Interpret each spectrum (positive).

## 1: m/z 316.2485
strong (>30%): 85.0284 [C4H5O2+] 316.2490 [precursor]
medium (5-30%): 257.1759
weak (<5%): 86.0321 144.1023 [C7H14NO2+ (C10H20O2 lost)] 155.1431 [C10H19O+ (C7H15NO3 lost)] 258.1765
ID: [M+H]+ of CAR 10:0, C17H33NO4 (rule-based lipid annotation). tR 328 s.

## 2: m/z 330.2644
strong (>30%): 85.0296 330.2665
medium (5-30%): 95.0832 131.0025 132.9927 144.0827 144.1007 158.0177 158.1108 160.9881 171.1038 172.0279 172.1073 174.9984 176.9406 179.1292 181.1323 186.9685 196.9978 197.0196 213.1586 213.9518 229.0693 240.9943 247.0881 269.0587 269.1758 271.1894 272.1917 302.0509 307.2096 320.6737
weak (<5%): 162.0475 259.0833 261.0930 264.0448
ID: Lipid: CAR 11:0 (C18H35NO4, [M+H]+). tR 346 s.

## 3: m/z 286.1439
strong (>30%): 201.0549 [C12H9O3+ from *C(=O)C=CC=Cc1ccc2c(c1)OCO2] 286.1449 [precursor]
medium (5-30%): 115.0537 [C9H7+ (C8H13NO3 lost)] 135.0442 [C8H7O2+ (C9H13NO lost)] 143.0491 [C10H7O+ (C7H13NO2 lost)] 171.0446 [C11H7O2+ (C6H13NO lost)] 202.0580
weak (<5%): 84.0817 [C5H10N+ tetrahydropyridinium (piperidine type)] 86.0963 [C5H12N+ from *N1CCCCC1] 112.0752 [C6H10NO+ from *C(=O)N1CCCCC1] 116.0577 144.0516 151.0989 159.0454 173.0598 [C11H9O2+ from *C=CC=Cc1ccc2c(c1)OCO2]
ID: Piperine, C17H19NO3, [M+H]+, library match (level 2). SMILES C1CCCN(C(=O)C=CC=Cc2ccc3c(c2)OCO3)C1. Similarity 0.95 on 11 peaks. tR 380 s.

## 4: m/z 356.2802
strong (>30%): 85.0285 [C4H5O2+] 356.2806 [precursor]
medium (5-30%): 297.2085
weak (<5%): 84.9613 86.0310 87.0425 123.0387 140.9138 143.0124 144.1022 151.0156 154.1228 155.0860 160.0249 166.9973 170.9854 172.9785 173.0796 181.1025 213.0466 238.8713 238.9141 251.0745 285.1003 297.7948 298.1763 305.1731 313.2196 315.1466 317.0282 319.8844 323.1829 339.2360 341.2515 351.1218 353.1348
ID: Ion formula C20H38NO4+; adduct and structure open. Confidence 0.98. tR 381 s.

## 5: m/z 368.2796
strong (>30%): 85.0285 [C4H5O2+] 368.2804 [precursor]
medium (5-30%): 144.1008
weak (<5%): 81.0698 [C6H9+] 86.0302 93.0722 95.0865 [C7H11+] 109.0978 113.0607 123.0118 123.1184 124.1218 125.0991 133.0983 181.9420 187.1505 187.8766 189.1664 199.0027 207.1779 230.1968 231.0715 236.0241 248.7497 251.1732 253.1403 261.0148 284.1809 296.0353 307.7827 308.1192 309.1612 309.2080 326.1313 352.2061 366.2625
ID: CAR 14:2, C21H37NO4, [M+H]+; acylcarnitine by its class-specific fragments. Double-bond position and branching are not determined. tR 383 s.

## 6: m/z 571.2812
strong (>30%): 201.0556 [C12H9O3+] 286.1439 [C17H20NO3+]
medium (5-30%): 135.0423 171.0439 [C11H7O2+] 173.0560 [C6H9N2O4+] 287.1464 288.1493
weak (<5%): 99.0806 136.0455 138.9993 151.0955 159.0416 202.0570 203.0656 212.9145 215.1103 221.0932 231.1436 232.8081 241.1421 257.0241 266.1104 283.1226 285.1284 285.9953 302.8140 332.9321 434.9102 472.9236 479.8326 507.0014 516.9020 524.6612 529.9916 552.9993 569.0806
ID: Ion formula C34H39N2O6+; adduct and structure open. Confidence 1.00. tR 386 s.

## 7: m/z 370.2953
strong (>30%): 85.0282 [C4H5O2+] 370.2962 [precursor]
weak (<5%): 81.0696 83.0810 86.0287 97.0697 101.0949 103.0405 107.0797 109.0637 111.0769 135.1181 144.1016 [C7H14NO2+] 153.1283 157.0519 168.9908 187.1500 191.1823 192.1881 200.8568 209.1886 225.1871 242.1512 247.1965 268.2660 281.1024 281.8261 282.1128 284.0513 311.2227 [C18H31O4+ (C3H9N lost)] 311.2534 312.2239 317.6917 325.9677 340.1276 350.0416
ID: acylcarnitine; CAR 14:1; C21H39NO4; [M+H]+. Double-bond position and branching are not determined. tR 408 s.

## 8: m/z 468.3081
strong (>30%): 104.1072 [C5H14NO+] 184.0735 [C5H15NO4P+] 468.3102 [precursor]
medium (5-30%): 125.0000 [C2H6O4P+] 450.3011
weak (<5%): 85.9556 86.0963 [C5H12N+] 103.9708 110.0681 135.1154 160.0568 161.1264 166.0225 166.0633 185.0790 198.2228 199.0303 204.0204 211.0070 219.0327 231.1174 258.1085 267.9811 285.2429 [C17H33O3+ (C5H14NO4P lost)] 291.2585 320.2241 327.9811 369.2164 409.1847 424.9973 425.0612 427.7072 429.3212 449.2597 451.2950 452.3087
ID: Level 3: LPC 14:0 | C22H46NO7P | [M+H]+. tR 416 s.

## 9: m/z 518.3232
strong (>30%): 184.0741 [C5H15NO4P+]
medium (5-30%): 124.9995 [C2H6O4P+] 518.3239 [precursor]
weak (<5%): 77.0065 83.0106 86.0924 107.0853 124.9585 127.0029 132.1011 133.1021 156.9859 169.1572 170.9128 184.0428 185.0809 [C9H13O4+] 211.0667 217.0280 234.9630 268.9456 285.9788 330.9301 336.9055 342.8742 347.8839 358.3996 371.2701 407.8790 440.1268 446.1391 448.8676 455.9810 462.7512 463.1438 478.1775 498.4721
ID: Level 3: LPC 18:3 | C26H48NO7P | [M+H]+. tR 417 s.

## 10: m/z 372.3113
strong (>30%): 372.3109 [precursor]
medium (5-30%): 85.0290 [C4H5O2+] 313.2427
weak (<5%): 77.0043 81.0696 [C6H9+] 86.0320 107.0865 [C8H11+] 119.0862 [C9H11+] 122.0435 124.0855 137.0596 [C8H9O2+] 138.9386 144.1040 146.9966 147.0453 162.0605 184.1154 185.1343 197.0055 201.0353 211.2075 213.2122 227.1519 234.8589 235.1318 269.0547 270.1474 297.0244 322.3852 331.1919 331.3055 357.3262 366.8010 368.8132 370.1670 370.2959
ID: Ion formula C21H42NO4+; adduct and structure open. Confidence 1.00. tR 437 s.

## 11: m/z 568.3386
strong (>30%): 184.0731 [C5H15NO4P+]
medium (5-30%): 125.0001 [C2H6O4P+] 185.0768 507.2499 566.3229 568.3429 [precursor]
weak (<5%): 86.0969 [C5H12N+] 133.1026 146.9812 166.0629 508.2492 550.3358
ID: Ion formula C30H51NO7P+; adduct and structure open. Confidence 0.99. tR 446 s.

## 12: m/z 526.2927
strong (>30%): 385.2734 [C25H37O3+ (C2H8NO4P lost)] 526.2968 [precursor]
medium (5-30%): 93.0682 95.0856 [C7H11+] 97.0633 98.9839 [H4O4P+] 104.1054 147.1173 [C11H15+] 173.0213 [C3H10O6P+] 184.0739 [C5H15NO4P+] 216.0647 311.2355 [C15H36O4P+] 354.2796 [C24H36NO+ (C3H9O6P lost)] 386.2786 387.2795 465.2353 481.2403 483.2443 499.7715 508.2846 509.2854 520.3421 523.3519 524.2734
weak (<5%): 105.1093 111.0831 117.0694 [C9H9+] 119.0857 [C9H11+] 133.1040 142.0251 155.0117 171.1182 186.0765 463.2421 479.1841 482.2409
ID: Precursor ion composition C27H45NO7P+; no structure assigned. tR 449 s.

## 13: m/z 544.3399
strong (>30%): 184.0735 [C5H15NO4P+] 544.3400 [precursor]
medium (5-30%): 104.1071 [C5H14NO+] 124.9990 [C2H6O4P+] 526.3310 [C28H49NO6P+ (H2O lost)] 542.3253
weak (<5%): 86.0961 [C5H12N+] 87.0988 105.1110 146.9799 166.0631 185.0755 186.0721 258.1077 337.2766 483.2476 484.2494 498.4905 498.9930 507.5026 527.3259 528.3375
ID: LPC 20:4, C28H50NO7P, [M+H]+; lysophosphatidylcholine by its class-specific fragments. The chain is known only by its carbons and double bonds. tR 455 s.

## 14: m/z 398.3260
strong (>30%): 85.0284 [C4H5O2+] 398.3305 [precursor]
medium (5-30%): 144.1015 [C7H14NO2+] 175.0952 339.2526 [C20H35O4+ (C3H9N lost)]
weak (<5%): 81.0703 [C6H9+] 86.0333 86.0963 [C5H12N+] 111.1155 115.0379 130.0488 145.0563 149.1308 153.1261 155.0656 155.0860 [C12H11+] 167.0642 180.9549 184.0732 194.9231 198.9682 205.0560 235.1656 241.1189 246.0609 264.8606 271.9867 295.1937 299.2542 315.9151 319.9938 324.1491 331.1868 338.2252 345.8392 388.2640
ID: acylcarnitine; CAR 16:1; C23H43NO4; [M+H]+. tR 456 s.

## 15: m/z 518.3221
strong (>30%): 104.1066 [C5H14NO+] 146.9823 [C2H5NaO4P+] 184.0737 313.2733 [C19H37O3+] 518.3233
medium (5-30%): 86.0964 [C5H12N+] 124.9997 185.0753 240.0999 314.2787 459.2500 [C21H41NaO7P+ (C3H9N lost)] 460.2496 515.3151 515.8162 516.3188
weak (<5%): 85.1001 95.0871 105.1102 109.1000 140.0672 154.9399 162.9457 164.9892 181.0293 199.0341 212.0535 242.9115 258.1146 334.9678 337.2756 359.1855 485.7845 486.2860 502.3280 515.2641 516.8190
ID: Ion formula C24H50NNaO7P+; adduct and structure open. Confidence 1.00. tR 459 s.

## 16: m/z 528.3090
strong (>30%): 387.2920 528.3087 [precursor]
medium (5-30%): 83.0872 95.0847 [C7H11+] 105.0457 117.0677 123.1197 124.9933 133.9803 137.9330 143.0882 146.8380 155.0038 162.8628 173.1299 186.0815 216.0328 221.0236 235.0480 235.1276 248.8178 280.8859 351.2609 356.2918 357.0013 374.2240 [C26H30O2+•] 388.2879 389.3062 [C25H41O3+ (C2H6NO4P lost)] 407.2911 [C21H44O5P+ (C6H3NO2 lost)] 462.8349 469.2715 [C25H42O6P+ (C2H5NO lost)] 485.2318 507.4049 510.2922 518.3283 523.2547
ID: Level 3: LPE 22:5 | C27H46NO7P | [M+H]+. The chain is known only by its carbons and double bonds. tR 462 s.

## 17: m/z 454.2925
strong (>30%): 313.2737 [C19H37O3+ (C2H8NO4P lost)] 436.2848
medium (5-30%): 142.0319 282.2803 [C18H36NO+ (C3H9O6P lost)] 314.2778 369.1965 393.2548 437.2930 454.2959 [precursor]
weak (<5%): 98.9836 111.1152 123.0758 135.1213 139.1108 159.9657 184.0749 199.0225 210.8728 217.0644 218.0726 233.0637 257.0981 267.1859 278.9867 293.1161 315.2802 329.1684 345.2196 357.8513 391.8912 393.3311 394.2449 397.2463 413.2418 414.8304 424.2602
ID: [M+H]+ of LPE 16:0, C21H44NO7P (rule-based lipid annotation). tR 462 s.

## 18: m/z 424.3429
strong (>30%): 424.3437 [precursor]
medium (5-30%): 85.0290 [C4H5O2+]
weak (<5%): 83.0836 85.0642 86.0320 87.0328 93.0695 [C7H9+] 97.1024 99.0821 104.1045 107.0855 108.0916 110.1070 111.1182 121.1081 123.1136 125.0445 129.0812 133.1012 137.0991 144.1022 [C7H14NO2+] 180.9526 199.2351 201.0207 202.1043 223.0959 245.2261 [C18H29+ (C7H17NO4 lost)] 258.8603 281.1755 306.6663 357.9291 365.2793 371.7616 373.2690 413.0772 418.8492
ID: Ion formula C25H46NO4+; adduct and structure open. Likely class: Fatty Acyls. Confidence 1.00. tR 471 s.

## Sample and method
Organism or sample type: Homo sapiens
MS platform: maXis 4G
Preparation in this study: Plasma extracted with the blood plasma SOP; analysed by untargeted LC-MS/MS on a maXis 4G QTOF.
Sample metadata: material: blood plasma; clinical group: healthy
Data set: Nobel twin study blood plasma
